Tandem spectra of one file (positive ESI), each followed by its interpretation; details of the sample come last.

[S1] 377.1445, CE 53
53.039 (83, C4H5+), 57.034 (100, C3H5O+), 69.034 (160, C4H5O+), 91.054 (136, C7H7+), 91.948 (98), 103.054 (456, C8H7+), 116.050 (117, C8H6N+), 118.066 (232, C8H8N+), 130.066 (140, C9H8N+), 145.076 (303, C9H9N2+), 157.064 (116, C9H7N3+•), 170.072 (249, C10H8N3+), 172.087 (281, C10H10N3+), 216.077 (226, C11H10N3O2+), 219.970 (90), 243.088 (381, C12H11N4O2+), 377.147 (999, precursor)
What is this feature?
[M+H]+ of C17H20N4O6. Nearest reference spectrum Riboflavin, Cc1cc2nc3c(=O)[nH]c(=O)nc-3n(CC(O)C(O)C(O)CO)c2cc1C; the fit is partial, so an isomer is as likely. Class: Pteridines and derivatives. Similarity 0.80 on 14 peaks. Observed at 5.2 min.

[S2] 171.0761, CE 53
55.055 (22), 56.050 (214, C3H6N+), 72.045 (30), 84.045 (999, C4H6NO+), 111.056 (165, C5H7N2O+), 130.050 (270, C5H8NO3+), 139.841 (21), 171.077 (66, precursor)
Identity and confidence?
The ion is C7H11N2O3+. Observed at 5.2 min.
Structure candidates, most likely first: Aceglutamide, CC(=O)NC(CCC(N)=O)C(=O)O as [M+H-H2O]+ 0.09; CC(=O)NC(=O)C1CCC(=O)N1 as [M+H]+ (in silico) 0.08; not listed 0.83

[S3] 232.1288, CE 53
56.050 (541, C3H6N+), 72.045 (168, C3H6NO+), 78.893 (203), 84.081 (999, C5H10N+), 127.087 (419, C6H11N2O+), 128.071 (196, C6H10NO2+), 173.092 (319, C7H13N2O3+), 188.983 (188)
What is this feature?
C9H18N3O4+; most likely C9H17N3O4 as [M+H]+. No structure assigned. Class: Carboxylic acids and derivatives. Observed at 5.4 min.
Structure candidates for C9H17N3O4 [M+H]+, most likely first: N-acetylhomocitrulline, CC(=O)NC(CCCCNC(N)=O)C(=O)O 0.44; CC(=O)NC(=O)NCCCCC(N)C(=O)O (in silico) 0.07; not listed 0.49

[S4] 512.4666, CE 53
57.034 (64, C3H5O+), 60.081 (168, C3H10N+), 84.081 (83, C5H10N+), 85.029 (999, C4H5O2+), 202.913 (54), 253.179 (61), 495.870 (61), 512.468 (487, precursor)
Annotation?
The ion is C31H62NO4+. Class: Fatty Acyls. Observed at 5.4 min.

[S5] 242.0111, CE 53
89.039 (507, C7H5+), 91.952 (112), 116.050 (375, C8H6N+), 127.013 (132), 144.045 (613, C9H6NO+), 162.055 (999, C9H8NO2+), 211.238 (92), 216.776 (96), 242.014 (142, precursor)
Annotation?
C9H8NO5S+; most likely C9H7NO5S as [M+H]+. No structure assigned. Observed at 5.5 min.
Structure candidates for C9H7NO5S [M+H]+, most likely first: 2,8-Quinolinediol 2-sulfate, O=S(=O)(O)Oc1ccc2cccc(O)c2n1 0.07; O=S(=O)(O)Oc1cc(O)c2ccccc2n1 (in silico) 0.04; not listed 0.89

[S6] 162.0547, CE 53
58.066 (246), 58.995 (111), 89.039 (658, C7H5+), 116.050 (430, C8H6N+), 144.045 (410, C9H6NO+), 162.055 (999, precursor)
Annotation?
The ion is C9H8NO2+. Observed at 5.5 min.

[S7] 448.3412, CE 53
55.055 (95, C4H7+), 57.034 (95, C3H5O+), 60.081 (212, C3H10N+), 60.897 (43), 67.055 (234, C5H7+), 71.008 (43), 79.055 (215, C6H7+), 81.070 (80, C6H9+), 84.081 (96, C5H10N+), 85.029 (904, C4H5O2+), 91.054 (229, C7H7+), 93.070 (94, C7H9+), 95.049 (143), 105.070 (43, C8H9+), 107.086 (53, C8H11+), 247.844 (48), 257.103 (46), 448.343 (999, precursor)
What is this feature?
C27H45NO4, [M+H]+: CAR 20:4 or an isomer (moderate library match). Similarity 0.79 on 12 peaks. Observed at 5.6 min.

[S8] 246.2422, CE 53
55.055 (643, C4H7+), 58.066 (568, C3H8N+), 62.060 (367, C2H8NO+), 132.044 (339), 246.244 (999, precursor)
Identity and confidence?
The ion is C14H32NO2+. Observed at 5.6 min.

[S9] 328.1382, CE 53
79.055 (421, C6H7+), 91.054 (648, C7H7+), 95.050 (212, C6H7O+), 103.055 (999, C8H7+), 105.070 (817, C8H9+), 107.050 (176, C7H7O+), 120.081 (924, C8H10N+), 144.082 (200, C10H10N+), 203.144 (166, C14H19O+)
Best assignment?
The ion is C15H22NO7+. Observed at 5.6 min.

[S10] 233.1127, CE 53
62.060 (134, C2H8NO+), 82.065 (131, C5H8N+), 84.045 (999, C4H6NO+), 91.952 (225), 128.071 (400, C6H10NO2+), 130.051 (214, C5H8NO3+), 152.971 (112), 183.858 (136), 233.113 (127, precursor)
What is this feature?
C9H17N2O5+; most likely C9H16N2O5 as [M+H]+. No structure assigned. Observed at 5.7 min.
Structure candidates for C9H16N2O5 [M+H]+, most likely first: 2-acetamido-5-(2-hydroxyethylamino)-5-oxopentanoic acid, CC(=O)NC(CCC(=O)NCCO)C(=O)O (in silico) 0.16; not listed 0.84

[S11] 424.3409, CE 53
50.936 (22), 55.055 (132, C4H7+), 57.034 (69, C3H5O+), 60.081 (149, C3H10N+), 67.055 (138, C5H7+), 69.070 (29), 79.055 (50, C6H7+), 81.070 (62, C6H9+), 84.081 (50, C5H10N+), 85.029 (999, C4H5O2+), 120.040 (33), 224.971 (30), 339.344 (33), 424.343 (453, precursor)
What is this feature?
The ion is C25H46NO4+. Class: Fatty Acyls. Observed at 5.7 min.

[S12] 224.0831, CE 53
56.943 (47), 72.937 (84), 89.039 (105, C7H5+), 90.047 (40), 99.000 (66, C5H4Cl+), 113.964 (40), 115.055 (84, C9H7+), 116.062 (105, C9H8+•), 125.016 (999, C7H6Cl+), 128.062 (94), 129.070 (69, C10H9+), 131.975 (39), 152.062 (34), 153.070 (49), 159.969 (35), 179.063 (85, C11H12Cl+), 207.058 (145, C12H12ClO+), 224.084 (60, precursor)
What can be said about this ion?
The ion is C12H15ClNO+. Class: Benzene and substituted derivatives. Observed at 5.8 min.

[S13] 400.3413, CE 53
57.034 (77, C3H5O+), 57.070 (51, C4H9+), 60.081 (143, C3H10N+), 84.081 (39), 85.029 (999, C4H5O2+), 86.032 (197), 91.951 (29)
Which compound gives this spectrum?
The ion is C23H46NO4+. Observed at 5.8 min.

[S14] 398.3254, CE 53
55.055 (79, C4H7+), 57.034 (90, C3H5O+), 57.074 (24), 60.081 (132, C3H10N+), 69.070 (34), 79.054 (30), 84.081 (57, C5H10N+), 85.029 (999, C4H5O2+), 144.102 (41, C7H14NO2+), 240.180 (21), 398.328 (450, precursor)
Best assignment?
The ion is C23H44NO4+. Class: Fatty Acyls. Observed at 5.8 min.

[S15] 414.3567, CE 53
57.034 (98, C3H5O+), 57.070 (37), 58.066 (50, C3H8N+), 60.081 (120, C3H10N+), 62.004 (37), 84.081 (46, C5H10N+), 85.029 (999, C4H5O2+), 91.953 (61), 143.837 (47), 295.196 (53), 411.298 (45), 414.358 (450, precursor)
Best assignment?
The ion is C24H48NO4+. Class: Fatty Acyls. Observed at 5.8 min.

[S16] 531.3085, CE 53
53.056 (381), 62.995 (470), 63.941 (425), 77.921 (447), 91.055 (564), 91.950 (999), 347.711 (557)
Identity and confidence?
No annotation. Observed at 5.9 min.

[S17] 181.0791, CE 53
53.039 (190, C4H5+), 57.935 (617), 59.991 (280, CH2NS+), 77.039 (126, C6H5+), 79.054 (979, C6H7+), 95.050 (625), 103.055 (682, C8H7+), 105.045 (247, C6H5N2+), 105.070 (963, C8H9+), 106.066 (490, C7H8N+), 107.073 (973, C7H9N+•), 116.972 (234), 122.097 (616, C8H12N+), 127.013 (331), 130.066 (178, C9H8N+), 164.053 (999, C9H10NS+), 181.079 (709, precursor)
Which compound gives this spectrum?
C9H13N2S+; most likely C9H12N2S as [M+H]+. No structure assigned. Observed at 6.0 min.
Structure candidates for C9H12N2S [M+H]+, most likely first: (2,6-dimethylphenyl)thiourea, Cc1cccc(C)c1NC(N)=S 0.18; not listed 0.82

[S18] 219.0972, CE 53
56.050 (186, C3H6N+), 69.095 (46), 84.045 (999, C4H6NO+), 112.153 (56), 130.050 (336, C5H8NO3+), 184.062 (77, C8H10NO4+), 203.145 (73)
Annotation?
C8H15N2O5+; most likely C8H14N2O5 as [M+H]+. No structure assigned. Class: Carboxylic acids and derivatives. Observed at 6.0 min.
Structure candidates for C8H14N2O5 [M+H]+, most likely first: Alanine glutamate, CC(N)C(=O)NC(CCC(=O)O)C(=O)O 0.30; CC(NC(=O)CCC(N)C(=O)O)C(=O)O 0.13; N-lactoylglutamine, CC(O)C(=O)NC(CCC(N)=O)C(=O)O 0.06; not listed 0.51

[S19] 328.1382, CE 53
53.039 (86, C4H5+), 69.034 (148, C4H5O+), 79.054 (452, C6H7+), 91.055 (594, C7H7+), 93.070 (100, C7H9+), 95.049 (191, C6H7O+), 103.055 (999, C8H7+), 105.070 (663, C8H9+), 120.081 (912, C8H10N+), 130.066 (112, C9H8N+), 132.081 (109, C9H10N+), 134.097 (160, C9H12N+), 147.074 (80), 162.092 (213, C10H12NO+), 166.087 (114, C9H12NO2+), 208.097 (138, C11H14NO3+), 310.129 (129, C15H20NO6+), 328.139 (132, precursor)
Identity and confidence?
C15H22NO7+; most likely C15H21NO7 as [M+H]+. No structure assigned. Observed at 6.0 min.
Structure candidates for C15H21NO7 [M+H]+, most likely first: O=CC(NC(Cc1ccccc1)C(=O)O)C(O)C(O)C(O)CO 0.13; O=C(O)C(Cc1ccccc1)NC1OC(CO)C(O)C(O)C1O (in silico) 0.05; not listed 0.82

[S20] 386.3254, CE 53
57.034 (129, C3H5O+), 60.081 (116, C3H10N+), 85.029 (999, C4H5O2+), 91.949 (98), 102.043 (47), 302.044 (54), 386.328 (481, precursor)
Identity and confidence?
The ion is C22H44NO4+. Observed at 6.0 min.

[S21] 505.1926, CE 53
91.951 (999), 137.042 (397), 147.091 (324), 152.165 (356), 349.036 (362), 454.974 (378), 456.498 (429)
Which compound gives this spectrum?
No confident match or formula. Observed at 6.0 min.

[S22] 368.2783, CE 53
55.055 (120, C4H7+), 57.034 (97, C3H5O+), 58.066 (40), 60.081 (151, C3H10N+), 67.055 (100, C5H7+), 79.054 (48, C6H7+), 81.070 (92, C6H9+), 84.081 (49, C5H10N+), 85.029 (999, C4H5O2+), 87.010 (36), 91.055 (57, C7H7+), 91.951 (39), 95.086 (46, C7H11+), 160.981 (35), 196.139 (33), 235.260 (34), 264.099 (32), 368.280 (441, precursor)
What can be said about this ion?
The ion is C21H38NO4+. Class: Fatty Acyls. Observed at 6.1 min.

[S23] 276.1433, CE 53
55.018 (297, C3H3O+), 56.050 (269, C3H6N+), 57.034 (344, C3H5O+), 58.029 (743, C2H4NO+), 59.037 (490), 67.055 (270, C5H7+), 69.034 (598, C4H5O+), 86.097 (543, C5H12N+), 87.032 (540), 88.040 (766, C3H6NO2+), 97.029 (432, C5H5O2+), 112.040 (646, C5H6NO2+), 143.058 (258), 212.128 (418, C11H18NO3+), 218.913 (292), 230.139 (514, C11H20NO4+), 258.134 (715, C12H20NO5+), 276.145 (999, precursor)
Which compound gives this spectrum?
The ion is C12H22NO6+. Observed at 6.1 min.
Structure candidates for C12H23NO7 [M+H-H2O]+, most likely first: CC(C)CC(NC(C=O)C(O)C(O)C(O)CO)C(=O)O 0.13; not listed 0.87

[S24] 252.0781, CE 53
68.997 (579, C3HO2+), 115.055 (591, C9H7+), 125.016 (683, C7H6Cl+), 128.062 (564, C10H8+•), 129.070 (773, C10H9+), 130.078 (366, C10H10+•), 139.055 (771, C11H7+), 140.062 (190, C11H8+•), 149.016 (262, C9H6Cl+), 157.065 (487, C11H9O+), 158.073 (341), 168.057 (718, C9H11ClN+), 175.032 (244, C11H8Cl+), 185.060 (748, C9H12ClNO+•), 186.068 (600, C9H13ClNO+), 193.042 (998, C11H10ClO+), 221.038 (999, C12H10ClO2+), 252.079 (670, precursor)
What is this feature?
The ion is C13H15ClNO2+. Observed at 6.1 min.

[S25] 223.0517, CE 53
115.055 (491, C9H7+), 125.016 (215, C7H6Cl+), 128.063 (203, C10H8+•), 138.995 (182, C7H4ClO+), 139.007 (136), 139.055 (246, C11H7+), 141.070 (999, C11H9+), 142.078 (592, C11H10+•), 149.016 (95, C9H6Cl+), 152.063 (87), 162.023 (86), 168.057 (276), 169.065 (108, C12H9O+), 170.073 (100, C12H10O+•), 177.046 (259, C11H10Cl+), 179.026 (91, C10H8ClO+), 185.060 (85), 205.042 (209, C12H10ClO+)
Identity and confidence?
The ion is C12H12ClO2+. Observed at 6.2 min.

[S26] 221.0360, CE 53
68.997 (131, C3HO2+), 71.990 (137), 90.038 (234), 115.055 (135, C9H7+), 128.063 (394, C10H8+•), 129.071 (174, C10H9+), 139.055 (999, C11H7+), 140.062 (220, C11H8+•), 149.016 (117, C9H6Cl+), 157.065 (264, C11H9O+), 164.053 (74), 168.058 (881, C12H8O+•), 175.031 (145, C11H8Cl+), 185.060 (312, C12H9O2+), 186.068 (392, C12H10O2+•), 193.043 (69, C11H10ClO+), 203.027 (76, C12H8ClO+), 221.037 (691, precursor)
Which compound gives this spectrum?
The ion is C12H10ClO2+. Class: Benzene and substituted derivatives. Observed at 6.2 min.

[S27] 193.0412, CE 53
56.002 (69), 67.052 (84), 89.039 (133, C7H5+), 91.953 (99), 111.877 (73), 115.055 (483, C9H7+), 125.016 (637, C7H6Cl+), 127.013 (81), 128.063 (206, C10H8+•), 129.070 (495, C10H9+), 130.078 (134, C10H10+•), 132.001 (77), 139.055 (198, C11H7+), 149.016 (153, C9H6Cl+), 157.065 (105, C11H9O+), 158.073 (128, C11H10O+•), 175.031 (142, C11H8Cl+), 193.042 (999, precursor)
What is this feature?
The ion is C11H10ClO+. Observed at 6.2 min.

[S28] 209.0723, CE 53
53.039 (66, C4H5+), 89.039 (178, C7H5+), 90.046 (47), 95.049 (285, C6H7O+), 99.000 (68, C5H4Cl+), 105.045 (77), 108.879 (40), 113.015 (69, C6H6Cl+), 115.054 (92, C9H7+), 125.016 (999, C7H6Cl+), 127.013 (213), 128.062 (77), 129.070 (43, C10H9+), 141.011 (230, C7H6ClO+), 166.045 (35), 169.927 (44), 191.062 (110, C12H12Cl+), 209.073 (105, precursor)
Annotation?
The ion is C12H14ClO+. Observed at 6.3 min.
Structure candidates for C12H13ClO [M+H]+, most likely first: 6-(2-chlorophenyl)bicyclo[3.1.0]hexan-6-ol, OC1(c2ccccc2Cl)C2CCCC21 0.05; (2-chlorophenyl)-cyclopentylmethanone, O=C(c1ccccc1Cl)C1CCCC1 0.04; 1-(2-chlorophenyl)cyclopentane-1-carbaldehyde, O=CC1(c2ccccc2Cl)CCCC1 0.04; 2-(2-chlorophenyl)cyclohexan-1-one, O=C1CCCCC1c1ccccc1Cl 0.03; not listed 0.84

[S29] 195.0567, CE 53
71.940 (38), 75.023 (204), 87.000 (75, C4H4Cl+), 89.039 (55, C7H5+), 93.058 (49), 111.000 (70, C6H4Cl+), 111.044 (79), 115.055 (143, C9H7+), 116.062 (75), 125.016 (145, C7H6Cl+), 127.013 (63), 129.010 (275, C6H6ClO+), 129.070 (67, C10H9+), 138.995 (999, C7H4ClO+), 139.006 (411), 145.011 (47), 186.866 (46), 195.058 (159, precursor)
Which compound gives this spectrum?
The ion is C11H12ClO+. Observed at 6.3 min.

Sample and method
Species: Rattus norvegicus
Mass spectrometer: Thermo Q Exactive Orbitrap
Sample metadata: health: chronic social isolation (depression model); time: 3 weeks treatment; treatment: vehicle (saline); material: serum; chromatography: HILIC; SeQuant ZIC-HILIC (150 x 2.1mm,5um); group: Chronic social isolation
Data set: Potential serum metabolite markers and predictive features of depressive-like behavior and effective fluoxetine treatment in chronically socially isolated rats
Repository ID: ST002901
